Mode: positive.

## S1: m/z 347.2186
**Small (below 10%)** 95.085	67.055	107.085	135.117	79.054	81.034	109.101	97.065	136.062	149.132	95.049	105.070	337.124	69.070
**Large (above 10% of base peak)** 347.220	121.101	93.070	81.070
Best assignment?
Composition C19H32NaO4+; not identified further. This ion alone may not settle the call. Estimated probability 0.95. tR 6.7 min.
Fragment ions: 67.055: C5H7+ | 69.070: C5H9+ | 79.054: C6H7+ | 81.034: C5H5O+ | 81.070: C6H9+ | 93.070: C7H9+ | 95.049: C6H7O+ | 95.085: C7H11+ | 97.065: C6H9O+ | 105.070: C8H9+ | 107.085: C8H11+ | 109.101: C8H13+ | 121.101: C9H13+ | 135.117: C10H15+ | 149.132: C11H17+ | 347.220: C19H32NaO4+ precursor

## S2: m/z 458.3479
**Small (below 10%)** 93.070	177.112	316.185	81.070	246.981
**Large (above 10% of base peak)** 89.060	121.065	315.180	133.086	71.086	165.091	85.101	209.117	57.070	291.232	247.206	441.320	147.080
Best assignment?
Composition C25H48NO6+; not identified further. Class: Benzene and substituted derivatives. Estimated probability 1.00. tR 7.0 min.
Fragment ions: 57.070: C4H9+ | 71.086: C5H11+ | 85.101: C6H13+ | 93.070: C7H9+ | 121.065: C8H9O+ | 147.080: C10H11O+ | 165.091: C10H13O2+ | 209.117: C12H17O3+ | 247.206: C17H27O+ | 315.180: C16H27O6+ | 441.320: C25H45O6+ loss of NH3

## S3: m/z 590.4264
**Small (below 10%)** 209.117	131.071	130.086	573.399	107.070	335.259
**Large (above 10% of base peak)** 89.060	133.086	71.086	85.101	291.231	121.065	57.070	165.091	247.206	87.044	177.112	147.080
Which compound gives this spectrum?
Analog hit: Nonoxynol-9 | CCCCCCCCCc1ccc(OCCOCCOCCOCCOCCOCCOCCOCCOCCO)cc1 | [M+NH4]+ | delta -44.0262 | -C2H4O. Ion C31H60NO9+, neutral C31H56O9. tR 6.9 min.
Fragment ions: 57.070: C4H9+ | 71.086: C5H11+ | 85.101: C6H13+ | 87.044: C4H7O2+ | 107.070: C4H11O3+ | 121.065: C8H9O+ | 131.071: C6H11O3+ | 147.080: C10H11O+ | 165.091: C10H13O2+ | 209.117: C12H17O3+ | 247.206: C17H27O+ | 291.231: C19H31O2+ | 573.399: C31H57O9+ loss of NH3

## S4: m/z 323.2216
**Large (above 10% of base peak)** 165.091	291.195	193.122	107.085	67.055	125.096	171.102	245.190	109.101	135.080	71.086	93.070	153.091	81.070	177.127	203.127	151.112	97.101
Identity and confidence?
Ion C19H31O4+, likely [M+H]+ of C19H30O4; structure open. Estimated probability 0.96. tR 7.2 min.
Fragment ions: 67.055: C5H7+ | 71.086: C5H11+ | 81.070: C6H9+ | 93.070: C7H9+ | 97.101: C7H13+ | 107.085: C8H11+ | 109.101: C8H13+ | 125.096: C8H13O+ | 135.080: C9H11O+ | 151.112: C10H15O+ | 153.091: C9H13O2+ | 165.091: C10H13O2+ | 171.102: C9H15O3+ | 177.127: C12H17O+ | 193.122: C12H17O2+ | 203.127: C10H19O4+ | 245.190: C17H25O+ loss of C2H6O3 | 291.195: C18H27O3+ loss of CH4O

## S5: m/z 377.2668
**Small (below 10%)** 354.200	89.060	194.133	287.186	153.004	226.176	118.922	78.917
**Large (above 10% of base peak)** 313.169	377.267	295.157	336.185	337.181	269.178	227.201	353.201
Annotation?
No annotation. tR 6.8 min.

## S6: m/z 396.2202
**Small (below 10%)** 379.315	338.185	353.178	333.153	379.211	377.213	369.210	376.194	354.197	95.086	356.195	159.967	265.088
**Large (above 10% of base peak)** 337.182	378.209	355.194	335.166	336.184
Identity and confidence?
The ion is best explained as C21H34NO4S+. tR 6.8 min.
Fragment ions: 95.086: C7H11+ | 333.153: C19H25O3S+ loss of C2H9NO | 335.166: C19H27O3S+ loss of C2H7NO | 337.182: C19H29O3S+ loss of C2H5NO | 353.178: C19H29O4S+ loss of C2H5N | 355.194: C19H31O4S+ loss of C2H3N | 369.210: C20H33O4S+ loss of HCN | 378.209: C21H32NO3S+ loss of H2O

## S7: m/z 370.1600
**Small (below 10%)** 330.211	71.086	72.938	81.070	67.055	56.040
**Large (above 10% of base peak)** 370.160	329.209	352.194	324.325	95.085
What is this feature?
No confident match or formula. tR 7.3 min.

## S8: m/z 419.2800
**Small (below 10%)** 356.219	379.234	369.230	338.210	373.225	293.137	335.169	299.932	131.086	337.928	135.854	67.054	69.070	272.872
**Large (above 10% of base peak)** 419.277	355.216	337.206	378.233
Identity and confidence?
Unknown. tR 7.0 min.

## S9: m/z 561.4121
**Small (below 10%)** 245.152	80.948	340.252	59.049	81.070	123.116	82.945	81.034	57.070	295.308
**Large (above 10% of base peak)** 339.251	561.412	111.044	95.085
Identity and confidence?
Ion C32H58NaO6+, likely [M+Na]+ of C32H58O6; structure open. Estimated probability 0.92. tR 8.3 min.
Fragment ions: 95.085: C7H11+ | 111.044: C6H7O2+ | 245.152: C14H22NaO2+ | 339.251: C18H36NaO4+ | 561.412: C32H58NaO6+ precursor

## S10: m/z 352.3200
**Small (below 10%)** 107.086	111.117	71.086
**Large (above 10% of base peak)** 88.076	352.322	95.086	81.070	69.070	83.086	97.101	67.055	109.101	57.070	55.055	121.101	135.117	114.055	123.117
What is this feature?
Ion C22H42NO2+, likely [M+H]+ of C22H41NO2; structure open. Estimated probability 0.87. tR 8.5 min.
Fragment ions: 55.055: C4H7+ | 57.070: C4H9+ | 67.055: C5H7+ | 69.070: C5H9+ | 71.086: C5H11+ | 81.070: C6H9+ | 83.086: C6H11+ | 88.076: C4H10NO+ | 95.086: C7H11+ | 97.101: C7H13+ | 107.086: C8H11+ | 109.101: C8H13+ | 111.117: C8H15+ | 114.055: C5H8NO2+ | 121.101: C9H13+ | 123.117: C9H15+ | 135.117: C10H15+ | 352.322: C22H42NO2+ precursor
Ranked candidates for C22H41NO2 [M+H]+: 1-morpholin-4-yloctadec-9-en-1-one, CCCCCCCCC=CCCCCCCCC(=O)N1CCOCC1: 0.45 | none of these: 0.55

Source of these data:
Organism or sample type: Mus musculus
Acquired on: Q Exactive
Method: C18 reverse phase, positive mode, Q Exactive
Treatment: sleep deprivation
Strain: C57BL/6N
Material: serum
Extract: methanol-water (4:1)
Dataset: ONR Primary - plasma
Tags: sleep, GNPS, plasma, metabolomics
MassIVE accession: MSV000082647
